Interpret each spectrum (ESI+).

spec = Spectrum(Id="F1", PrecursorMz=334.1859, PrecursorCharge="1+", mz_array=[86.0964, 99.0441, 100.1120, 120.0808, 144.1017, 166.0857, 173.0812, 173.1281, 187.1434, 236.1491, 290.1472, 316.1230, 316.1758, 334.1848], intensity_array=[4, 7, 4, 2, 7, 2, 2, 2, 3, 14, 3, 3, 9, 100], assignment=["C5H12N+", "C5H7O2+", "C6H14N+", "C8H10N+", "C7H14NO2+", "C9H12NO2+", "C8H13O4+", "", "", "C10H22NO5+", "", "", "C15H26NO6+", "C15H28NO7+ (precursor)"])
Assignment: Best formula C15H27NO7 as [M+H]+; not identified further. Observed at 91 s.

spec = Spectrum(Id="F2", PrecursorMz=182.0815, PrecursorCharge="1+", mz_array=[91.0542, 105.9629, 112.9666, 117.9903, 119.0491, 123.0439, 130.9770, 136.0009, 136.0756, 147.0439, 158.9722, 164.0702, 165.0545, 182.0806], intensity_array=[9, 5, 13, 11, 24, 38, 6, 10, 100, 21, 6, 4, 44, 8], assignment=["C7H7+", "", "", "", "C8H7O+", "C7H7O2+", "", "", "C8H10NO+", "C9H7O2+", "", "", "C9H9O3+", "C9H12NO3+ (precursor)"])
Assignment: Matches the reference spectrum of Tyrosine. Formula C9H11NO3, ion [M+H]+, structure NC(Cc1ccc(O)cc1)C(=O)O. (Carboxylic acids and derivatives). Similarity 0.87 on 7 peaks. Observed at 45 s.

spec = Spectrum(Id="F3", PrecursorMz=240.1806, PrecursorCharge="1+", mz_array=[87.0441, 89.0597, 107.0700, 117.0546, 133.0859, 151.0964, 155.0703, 177.1125, 194.0807, 195.1227, 208.0239, 212.0915, 222.0743, 223.1076], intensity_array=[35, 48, 5, 3, 29, 5, 5, 7, 6, 100, 4, 5, 5, 2], assignment=["C4H7O2+", "C4H9O2+", "C4H11O3+", "", "", "C6H15O4+", "", "C8H17O4+", "", "C8H19O5+", "", "", "", ""])
Assignment: Ion C10H26NO5+, likely [M+NH4]+ of C10H22O5; structure open. Likely class: Organooxygen compounds. Observed at 94 s.
Candidates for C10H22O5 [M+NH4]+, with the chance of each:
  3,6,9,12-Tetraoxatetradecan-1-ol, CCOCCOCCOCCOCCO: 43%
  none of these: 57%

spec = Spectrum(Id="F4", PrecursorMz=162.0764, PrecursorCharge="1+", mz_array=[84.0445, 84.9597, 85.0284, 102.0549, 102.0913, 102.9702, 103.0389, 116.0705, 120.9808, 130.0498, 143.9967, 144.0655, 145.0495, 162.0761], intensity_array=[100, 44, 18, 9, 22, 11, 83, 71, 6, 35, 6, 7, 11, 11], assignment=["C4H6NO+", "", "C4H5O2+", "C4H8NO2+", "", "", "C4H7O3+", "C5H10NO2+", "", "C5H8NO3+", "", "C6H10NO3+", "C6H9O4+", "C6H12NO4+ (precursor)"])
Assignment: C6H11NO4, [M+H]+: Glutamic acid gamma methyl ester or an isomer (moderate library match). COC(=O)CCC(N)C(=O)O. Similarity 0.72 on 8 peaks. Observed at 48 s.

spec = Spectrum(Id="F5", PrecursorMz=189.1234, PrecursorCharge="1+", mz_array=[84.0445, 86.0965, 100.0757, 101.0598, 111.0441, 112.0755, 118.0862, 127.0321, 128.0707, 129.0740, 143.1178, 171.1127, 172.0964, 189.1229], intensity_array=[2, 100, 2, 2, 2, 3, 76, 2, 2, 6, 22, 3, 2, 12], assignment=["", "C5H12N+", "", "", "", "", "C5H12NO2+", "", "", "", "C7H15N2O+", "", "", "C8H17N2O3+ (precursor)"])
Assignment: Ion C8H17N2O3+, likely [M+H]+ of C8H16N2O3; structure open. Likely class: Carboxylic acids and derivatives. Observed at 58 s.

spec = Spectrum(Id="F6", PrecursorMz=297.1017, PrecursorCharge="1+", mz_array=[81.0448, 84.0809, 122.0712, 123.0792, 148.0427, 150.0659, 165.1024, 188.1185, 205.1449, 233.1398, 269.1068, 279.0962, 279.1331, 297.1024], intensity_array=[4, 3, 100, 3, 3, 3, 11, 6, 6, 3, 21, 4, 3, 76], assignment=["C4H5N2+", "", "C6H8N3+", "", "", "", "C9H13N2O+", "C11H14N3+", "C11H17N4+", "", "C11H17N4O2S+", "", "", "C12H17N4O3S+ (precursor)"])
Assignment: The ion is C12H17N4O3S+. Likely class: Diazines. Observed at 69 s.

spec = Spectrum(Id="F7", PrecursorMz=204.1231, PrecursorCharge="1+", mz_array=[85.0285, 138.0549, 144.1018, 145.0494, 204.1229], intensity_array=[100, 2, 4, 19, 49], assignment=["C4H5O2+", "", "C7H14NO2+", "C6H9O4+", "C9H18NO4+ (precursor)"])
Assignment: The ion is C9H18NO4+. Likely class: Carboxylic acids and derivatives. Observed at 53 s.

spec = Spectrum(Id="F8", PrecursorMz=297.1016, PrecursorCharge="1+", mz_array=[81.0448, 84.0809, 86.0966, 122.0712, 123.0792, 136.0757, 165.1022, 188.1183, 205.1446, 233.1398, 269.1065, 279.0963, 279.1324, 297.1026], intensity_array=[5, 3, 3, 100, 3, 5, 12, 8, 7, 4, 26, 4, 4, 74], assignment=["C4H5N2+", "", "", "C6H8N3+", "", "C8H10NO+", "C9H13N2O+", "C11H14N3+", "C11H17N4+", "C12H17N4O+", "C11H17N4O2S+", "", "", "C12H17N4O3S+ (precursor)"])
Assignment: The ion is C12H17N4O3S+. Likely class: Diazines. Observed at 62 s.

spec = Spectrum(Id="F9", PrecursorMz=230.1024, PrecursorCharge="1+", mz_array=[85.0285, 86.0965, 128.0704, 130.0498, 138.0549, 142.0499, 166.0861, 170.1175, 184.0966, 184.1322, 185.1647, 212.0915, 213.1598, 230.1000], intensity_array=[10, 100, 7, 6, 6, 55, 9, 10, 37, 9, 57, 43, 13, 28], assignment=["C4H5O2+", "C5H12N+", "C6H10NO2+", "C5H8NO3+", "C7H8NO2+", "C6H8NO3+", "C9H12NO2+", "", "C9H14NO3+", "", "", "C10H14NO4+", "", "C10H16NO5+ (precursor)"])
Assignment: The ion is C10H16NO5+. Observed at 73 s.

spec = Spectrum(Id="F10", PrecursorMz=350.1811, PrecursorCharge="1+", mz_array=[87.0442, 88.0396, 100.1119, 115.0390, 120.0809, 136.0756, 144.1018, 162.1123, 166.0534, 189.0756, 236.1493, 332.1213, 332.1698, 350.1789], intensity_array=[5, 1, 4, 5, 1, 2, 8, 2, 1, 1, 18, 4, 13, 100], assignment=["C4H7O2+", "C3H6NO2+", "C6H14N+", "C5H7O3+", "C8H10N+", "C8H10NO+", "C7H14NO2+", "C7H16NO3+", "", "C8H13O5+", "C10H22NO5+", "", "C15H26NO7+", "C15H28NO8+ (precursor)"])
Assignment: Ion formula probably C15H28NO8+. Observed at 86 s.

spec = Spectrum(Id="F11", PrecursorMz=204.1233, PrecursorCharge="1+", mz_array=[85.0284, 126.0549, 138.0548, 144.1018, 145.0494, 204.1228], intensity_array=[100, 1, 3, 4, 18, 48], assignment=["C4H5O2+", "", "", "", "C6H9O4+", "C9H18NO4+ (precursor)"])
Assignment: The ion is C9H18NO4+. Likely class: Carboxylic acids and derivatives. Observed at 41 s.

spec = Spectrum(Id="F12", PrecursorMz=182.0812, PrecursorCharge="1+", mz_array=[91.0542, 95.0491, 103.0389, 119.0491, 123.0440, 136.0757, 140.0704, 147.0440, 150.0549, 154.0723, 164.0704, 165.0545, 167.0436, 182.0801], intensity_array=[8, 3, 5, 22, 36, 100, 3, 18, 17, 4, 8, 41, 4, 19], assignment=["C7H7+", "C6H7O+", "", "C8H7O+", "C7H7O2+", "C8H10NO+", "", "C9H7O2+", "", "", "", "C9H9O3+", "", "C9H12NO3+ (precursor)"])
Assignment: Neutral formula C9H11NO3 ([M+H]+); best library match Tyrosine, SMILES NC(Cc1ccc(O)cc1)C(=O)O. Class: Organic acids and derivatives > Carboxylic acids and derivatives. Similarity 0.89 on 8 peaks. Observed at 66 s.

spec = Spectrum(Id="F13", PrecursorMz=294.1447, PrecursorCharge="1+", mz_array=[75.0444, 84.0445, 84.0809, 99.0441, 120.0807, 129.1021, 130.0499, 146.0599, 147.0763, 161.0963, 165.1020, 203.1059, 221.1172, 277.1188], intensity_array=[5, 8, 13, 16, 100, 7, 41, 5, 63, 6, 8, 6, 18, 12], assignment=["", "C4H6NO+", "C5H10N+", "", "C8H10N+", "C6H13N2O+", "C5H8NO3+", "", "C5H11N2O3+", "", "C9H13N2O+", "", "", "C14H17N2O4+"])
Assignment: Level 3: C14H19N3O4 | [M+H]+ | Phe-Gln or isomer | O=C(N)CCC(NC(=O)C(N)Cc1ccccc1)C(=O)O. Compound class: Organic acids and derivatives > Carboxylic acids and derivatives. Observed at 70 s.

spec = Spectrum(Id="F14", PrecursorMz=182.0813, PrecursorCharge="1+", mz_array=[91.0541, 95.0490, 119.0490, 121.0647, 123.0438, 136.0755, 147.0438, 165.0544, 182.0807], intensity_array=[9, 4, 25, 1, 40, 100, 21, 41, 4], assignment=["C7H7+", "C6H7O+", "C8H7O+", "C8H9O+", "C7H7O2+", "C8H10NO+", "C9H7O2+", "C9H9O3+", "C9H12NO3+ (precursor)"])
Assignment: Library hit: Tyrosine; C9H11NO3; [M+H]+; NC(Cc1ccc(O)cc1)C(=O)O. Belongs to Organic acids and derivatives / Carboxylic acids and derivatives. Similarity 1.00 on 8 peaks. Observed at 54 s.

spec = Spectrum(Id="F15", PrecursorMz=217.1548, PrecursorCharge="1+", mz_array=[86.0961, 95.0491, 100.0756, 111.0438, 118.0861, 139.0382, 140.0703, 153.0545, 158.0819, 171.1490, 198.9799, 199.1087, 199.1440, 217.1539], intensity_array=[6, 8, 17, 7, 73, 6, 7, 10, 9, 40, 7, 7, 6, 100], assignment=["C5H12N+", "C6H7O+", "C5H10NO+", "C6H7O2+", "C5H12NO2+", "", "C7H10NO2+", "", "C7H12NO3+", "C9H19N2O+", "", "", "C10H19N2O2+", "C10H21N2O3+ (precursor)"])
Assignment: Ion C10H21N2O3+, likely [M+H]+ of C10H20N2O3; structure open. Likely class: Carboxylic acids and derivatives. Observed at 84 s.

spec = Spectrum(Id="F16", PrecursorMz=261.1445, PrecursorCharge="1+", mz_array=[84.0445, 84.0808, 86.0965, 102.0549, 116.0705, 130.0498, 148.0603, 162.0760, 172.0426, 215.1395, 243.0791, 243.1348, 261.1447], intensity_array=[4, 2, 100, 2, 4, 8, 27, 17, 5, 2, 2, 2, 13], assignment=["C4H6NO+", "C5H10N+", "C5H12N+", "C4H8NO2+", "C5H10NO2+", "C5H8NO3+", "C5H10NO4+", "C6H12NO4+", "", "C10H19N2O3+", "", "C11H19N2O4+", "C11H21N2O5+ (precursor)"])
Assignment: Formula C11H20N2O5, ion [M+H]+. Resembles Leu-Glu (CC(C)CC(N)C(=O)NC(CCC(=O)O)C(=O)O) but not peak for peak; possibly an isomer. Could also be Isoleucylglutamate (CCC(C)C(N)C(=O)NC(CCC(=O)O)C(=O)O). Belongs to Carboxylic acids and derivatives. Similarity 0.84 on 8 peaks. Observed at 70 s.

spec = Spectrum(Id="F17", PrecursorMz=176.1284, PrecursorCharge="1+", mz_array=[84.9598, 85.0285, 102.0913, 102.9701, 106.9919, 113.0709, 116.0705, 117.0545, 120.9807, 125.0024, 143.9968, 153.0137, 159.0763, 176.1280], intensity_array=[16, 15, 3, 4, 2, 3, 3, 99, 2, 7, 3, 2, 6, 100], assignment=["", "C4H5O2+", "", "", "", "", "", "C5H9O3+", "", "", "", "", "", "C8H18NO3+ (precursor)"])
Assignment: The ion is C8H18NO3+. Observed at 49 s.

spec = Spectrum(Id="F18", PrecursorMz=339.1188, PrecursorCharge="1+", mz_array=[120.0808, 166.0857, 229.0989, 231.1138, 247.1085, 257.0929, 259.1088, 275.1022, 277.1192, 293.1135, 303.0974, 321.1086, 321.1473, 339.1186], intensity_array=[9, 7, 5, 5, 5, 9, 8, 20, 8, 7, 14, 58, 7, 100], assignment=["C8H10N+", "C9H12NO2+", "", "", "C13H15N2O3+", "C14H13N2O3+", "", "C14H15N2O4+", "", "C14H17N2O5+", "C15H15N2O5+", "C15H17N2O6+", "", "C15H19N2O7+ (precursor)"])
Assignment: Ion C15H19N2O7+, likely [M+H]+ of C15H18N2O7; structure open. Observed at 88 s.

spec = Spectrum(Id="F19", PrecursorMz=261.1447, PrecursorCharge="1+", mz_array=[84.0445, 84.0808, 86.0965, 102.0549, 116.0706, 130.0499, 148.0603, 162.0760, 172.0426, 215.1390, 243.1345, 261.1445], intensity_array=[3, 2, 100, 2, 2, 7, 25, 9, 4, 1, 1, 14], assignment=["C4H6NO+", "C5H10N+", "C5H12N+", "C4H8NO2+", "C5H10NO2+", "C5H8NO3+", "C5H10NO4+", "C6H12NO4+", "", "C10H19N2O3+", "C11H19N2O4+", "C11H21N2O5+ (precursor)"])
Assignment: Neutral formula C11H20N2O5 ([M+H]+); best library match Leu-Glu, SMILES CC(C)CC(N)C(=O)NC(CCC(=O)O)C(=O)O. The isomer Isoleucylglutamate (CCC(C)C(N)C(=O)NC(CCC(=O)O)C(=O)O) fits about as well. Compound class: Organic acids and derivatives / Carboxylic acids and derivatives. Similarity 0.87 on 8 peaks. Observed at 63 s.

spec = Spectrum(Id="F20", PrecursorMz=310.1762, PrecursorCharge="1+", mz_array=[84.0808, 86.0964, 98.0601, 109.0284, 116.0705, 126.0549, 136.0757, 167.1180, 188.0915, 195.1129, 213.1232, 292.1285, 293.1128, 310.1743], intensity_array=[9, 5, 19, 5, 21, 22, 8, 6, 5, 16, 100, 11, 7, 76], assignment=["C5H10N+", "C5H12N+", "C5H8NO+", "C6H5O2+", "C5H10NO2+", "C6H8NO2+", "C8H10NO+", "C9H15N2O+", "C8H14NO4+", "C10H15N2O2+", "C10H17N2O3+", "", "", "C15H24N3O4+ (precursor)"])
Assignment: Ion C15H24N3O4+, likely [M+H]+ of C15H23N3O4; structure open. Observed at 68 s.
Candidates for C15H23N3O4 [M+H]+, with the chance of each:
  Pro-Pro-Pro, O=C(O)C1CCCN1C(=O)C1CCCN1C(=O)C1CCCN1: 47%
  none of these: 53%

spec = Spectrum(Id="F21", PrecursorMz=261.1447, PrecursorCharge="1+", mz_array=[84.0446, 84.0809, 85.0842, 86.0965, 87.0997, 102.0550, 130.0498, 131.0535, 147.0764, 148.0604, 148.0793, 162.0761, 172.0426, 261.1448], intensity_array=[3, 5, 2, 100, 3, 2, 8, 2, 6, 20, 4, 1, 3, 13], assignment=["C4H6NO+", "C5H10N+", "", "C5H12N+", "", "C4H8NO2+", "C5H8NO3+", "", "C5H11N2O3+", "C5H10NO4+", "", "C6H12NO4+", "", "C11H21N2O5+ (precursor)"])
Assignment: [M+H]+ of Leu-Glu (C11H20N2O5); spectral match. C(N)(CC(C)C)C(=O)NC(CCC(=O)O)C(=O)O The isomer Isoleucylglutamate (CCC(C)C(N)C(=O)NC(CCC(=O)O)C(=O)O) fits about as well. Class: Organic acids and derivatives > Carboxylic acids and derivatives. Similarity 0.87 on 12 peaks. Observed at 58 s.

spec = Spectrum(Id="F22", PrecursorMz=281.1496, PrecursorCharge="1+", mz_array=[84.0808, 120.0807, 122.0711, 123.0791, 134.0963, 191.1182, 218.1184, 235.1075, 245.0085, 263.0205, 263.0658, 263.1024, 263.1391, 281.1500], intensity_array=[6, 100, 5, 11, 80, 2, 3, 5, 4, 3, 4, 10, 5, 96], assignment=["C5H10N+", "C8H10N+", "", "", "C9H12N+", "", "", "C12H15N2O3+", "", "", "", "", "C14H19N2O3+", "C14H21N2O4+ (precursor)"])
Assignment: Ion C14H21N2O4+, likely [M+H]+ of C14H20N2O4; structure open. Likely class: Carboxylic acids and derivatives. Observed at 92 s.
Candidates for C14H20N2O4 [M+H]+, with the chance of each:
  CNC(Cc1ccccc1)C(=O)NC(C(=O)O)C(C)O: 13%
  2-[[4-(dimethylamino)phenyl]methylamino]pentanedioic acid, CN(C)c1ccc(CNC(CCC(=O)O)C(=O)O)cc1: 6%
  none of these: 81%

spec = Spectrum(Id="F23", PrecursorMz=276.1079, PrecursorCharge="1+", mz_array=[84.0445, 85.0284, 86.0965, 96.0443, 98.0599, 102.0549, 115.0753, 126.0549, 138.0548, 144.0654, 168.0654, 173.1284, 186.0761, 216.1232], intensity_array=[7, 3, 3, 6, 7, 8, 3, 20, 100, 19, 18, 6, 12, 24], assignment=["C4H6NO+", "", "", "C5H6NO+", "C5H8NO+", "C4H8NO2+", "", "C6H8NO2+", "C7H8NO2+", "C6H10NO3+", "C8H10NO3+", "", "C8H12NO4+", ""])
Assignment: The ion is C11H18NO7+. Likely class: Organooxygen compounds. Observed at 83 s.

spec = Spectrum(Id="F24", PrecursorMz=217.1549, PrecursorCharge="1+", mz_array=[84.0809, 86.0965, 100.0756, 114.0914, 116.0707, 118.0862, 128.0706, 130.0862, 153.0549, 157.0974, 171.1491, 199.1439, 200.1281, 217.1544], intensity_array=[7, 6, 8, 8, 5, 67, 4, 8, 4, 5, 37, 4, 11, 100], assignment=["C5H10N+", "C5H12N+", "C5H10NO+", "C6H12NO+", "C5H10NO2+", "C5H12NO2+", "C6H10NO2+", "C6H12NO2+", "", "C7H13N2O2+", "C9H19N2O+", "C10H19N2O2+", "C10H18NO3+", "C10H21N2O3+ (precursor)"])
Assignment: Ion C10H21N2O3+, likely [M+H]+ of C10H20N2O3; structure open. Likely class: Carboxylic acids and derivatives. Observed at 72 s.

spec = Spectrum(Id="F25", PrecursorMz=297.1015, PrecursorCharge="1+", mz_array=[81.0448, 122.0712, 123.0791, 136.0757, 148.0426, 150.0661, 165.1022, 188.1183, 205.1448, 251.1001, 269.1068, 279.0959, 279.1329, 297.1022], intensity_array=[4, 100, 2, 3, 2, 3, 10, 4, 3, 3, 12, 4, 3, 71], assignment=["C4H5N2+", "C6H8N3+", "", "", "", "", "C9H13N2O+", "C11H14N3+", "", "", "C11H17N4O2S+", "", "", "C12H17N4O3S+ (precursor)"])
Assignment: The ion is C12H17N4O3S+. Likely class: Diazines. Observed at 80 s.

spec = Spectrum(Id="F26", PrecursorMz=306.1336, PrecursorCharge="1+", mz_array=[84.0443, 95.0486, 100.0754, 157.0755, 208.0602, 244.1331, 253.0708, 260.1259, 262.1523, 270.1113, 288.0947, 288.1241, 289.0807, 306.1341], intensity_array=[1, 1, 2, 1, 15, 2, 1, 3, 1, 1, 2, 5, 2, 100], assignment=["C4H6NO+", "C6H7O+", "C5H10NO+", "", "C10H10NO4+", "C15H18NO2+", "", "", "", "", "", "", "", "C16H20NO5+ (precursor)"])
Assignment: The ion is C16H20NO5+. Observed at 90 s.
Candidates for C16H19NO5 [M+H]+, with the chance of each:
  CCCCC1(O)CC(=O)OCc2c1cc1n(c2=O)CCC1=O: 17%
  none of these: 83%

spec = Spectrum(Id="F27", PrecursorMz=247.1290, PrecursorCharge="1+", mz_array=[84.0445, 86.0965, 102.0549, 118.0862, 126.0550, 138.0912, 148.0605, 155.1178, 156.0656, 183.1128, 184.0967, 211.1079, 229.1183, 247.1289], intensity_array=[32, 100, 7, 34, 4, 3, 3, 4, 3, 75, 2, 5, 43, 7], assignment=["C4H6NO+", "C5H12N+", "C4H8NO2+", "C5H12NO2+", "", "", "", "C8H15N2O+", "", "C9H15N2O2+", "", "C10H15N2O3+", "C10H17N2O4+", "C10H19N2O5+ (precursor)"])
Assignment: Ion C10H19N2O5+, likely [M+H]+ of C10H18N2O5; structure open. Likely class: Carboxylic acids and derivatives. Observed at 61 s.
Candidates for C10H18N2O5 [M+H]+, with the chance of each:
  Ile-Asp, CCC(C)C(N)C(=O)NC(CC(=O)O)C(=O)O: 14%
  Leu-Asp, CC(C)CC(N)C(=O)NC(CC(=O)O)C(=O)O: 12%
  Asp-Ile, CCC(C)C(NC(=O)C(N)CC(=O)O)C(=O)O: 3%
  none of these: 71%

spec = Spectrum(Id="F28", PrecursorMz=297.1016, PrecursorCharge="1+", mz_array=[81.0448, 84.0809, 122.0712, 123.0793, 136.0757, 148.0428, 165.1022, 188.1182, 205.1448, 251.0993, 269.1067, 279.0960, 279.1329, 297.1024], intensity_array=[4, 3, 100, 3, 3, 3, 11, 5, 5, 3, 16, 4, 3, 73], assignment=["", "", "C6H8N3+", "", "", "", "C9H13N2O+", "C11H14N3+", "C11H17N4+", "", "C11H17N4O2S+", "", "", "C12H17N4O3S+ (precursor)"])
Assignment: The ion is C12H17N4O3S+. Likely class: Diazines. Observed at 74 s.

spec = Spectrum(Id="F29", PrecursorMz=276.1442, PrecursorCharge="1+", mz_array=[84.0445, 85.0285, 86.0966, 102.0549, 115.0752, 116.0707, 126.0549, 138.0549, 143.1177, 144.0656, 168.0654, 173.1283, 216.1231, 230.1179], intensity_array=[18, 12, 19, 25, 13, 11, 25, 68, 20, 13, 12, 18, 100, 10], assignment=["C4H6NO+", "C4H5O2+", "C5H12N+", "C4H8NO2+", "C6H11O2+", "C5H10NO2+", "C6H8NO2+", "C7H8NO2+", "", "C6H10NO3+", "", "", "C10H18NO4+", ""])
Assignment: The ion is C12H22NO6+. Likely class: Organooxygen compounds. Observed at 74 s.

spec = Spectrum(Id="F30", PrecursorMz=162.1127, PrecursorCharge="1+", mz_array=[84.0444, 84.9597, 85.0284, 85.0648, 88.0393, 98.0600, 102.0549, 102.0913, 103.0389, 116.0705, 130.0497, 144.0654, 145.0494, 162.1123], intensity_array=[25, 1, 6, 1, 1, 1, 2, 7, 25, 17, 8, 2, 3, 100], assignment=["C4H6NO+", "", "C4H5O2+", "C5H9O+", "", "", "C4H8NO2+", "C5H12NO+", "C4H7O3+", "C5H10NO2+", "", "", "", "C7H16NO3+ (precursor)"])
Assignment: The ion is C7H16NO3+. Likely class: Organonitrogen compounds. Observed at 40 s.

spec = Spectrum(Id="F31", PrecursorMz=276.1078, PrecursorCharge="1+", mz_array=[84.0445, 85.0285, 96.0443, 98.0601, 102.0550, 109.0285, 126.0550, 127.0391, 138.0549, 144.0655, 168.0655, 173.1285, 186.0761, 216.1229], intensity_array=[5, 3, 5, 6, 4, 3, 18, 2, 100, 20, 17, 4, 11, 12], assignment=["C4H6NO+", "", "C5H6NO+", "C5H8NO+", "", "", "C6H8NO2+", "", "C7H8NO2+", "C6H10NO3+", "C8H10NO3+", "", "C8H12NO4+", ""])
Assignment: The ion is C11H18NO7+. Likely class: Organooxygen compounds. Observed at 89 s.

spec = Spectrum(Id="F32", PrecursorMz=198.0878, PrecursorCharge="1+", mz_array=[83.0603, 85.0285, 95.0604, 110.0713, 120.8784, 134.0600, 134.0710, 152.0818, 154.1337, 156.0768, 174.9897, 180.0773, 193.0023, 198.0874], intensity_array=[2, 2, 11, 100, 3, 2, 2, 45, 4, 47, 2, 8, 2, 21], assignment=["", "", "C5H7N2+", "C5H8N3+ histidine immonium", "", "", "C7H8N3+", "C7H10N3O+", "", "C6H10N3O2+", "", "C8H10N3O2+", "", "C8H12N3O3+ (precursor)"])
Assignment: C8H11N3O3, seen as [M+H]+. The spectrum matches N-Acetylhistidine, CC(=O)NC(Cc1cnc[nH]1)C(=O)O (MSI level 2). (Organic acids and derivatives / Carboxylic acids and derivatives). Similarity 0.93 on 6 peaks. Observed at 47 s.

spec = Spectrum(Id="F33", PrecursorMz=339.1187, PrecursorCharge="1+", mz_array=[86.0966, 165.1024, 203.0813, 231.1129, 257.0912, 259.1078, 261.0875, 275.1023, 277.1180, 293.1131, 303.0974, 321.1081, 321.1460, 339.1189], intensity_array=[5, 5, 6, 5, 6, 18, 6, 14, 8, 6, 28, 86, 5, 100], assignment=["C5H12N+", "C9H13N2O+", "C11H11N2O2+", "C13H15N2O2+", "C14H13N2O3+", "C14H15N2O3+", "C13H13N2O4+", "C14H15N2O4+", "C14H17N2O4+", "C14H17N2O5+", "C15H15N2O5+", "C15H17N2O6+", "", "C15H19N2O7+ (precursor)"])
Assignment: Ion C15H19N2O7+, likely [M+H]+ of C15H18N2O7; structure open. Observed at 71 s.

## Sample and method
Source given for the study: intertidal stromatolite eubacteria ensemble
Mass spectrometer: Q Exactive
Site: S7
Extract: methanol (100%)
Setting: stromatolite barrage pool
Material: pool water (dissolved organic matter)
Method: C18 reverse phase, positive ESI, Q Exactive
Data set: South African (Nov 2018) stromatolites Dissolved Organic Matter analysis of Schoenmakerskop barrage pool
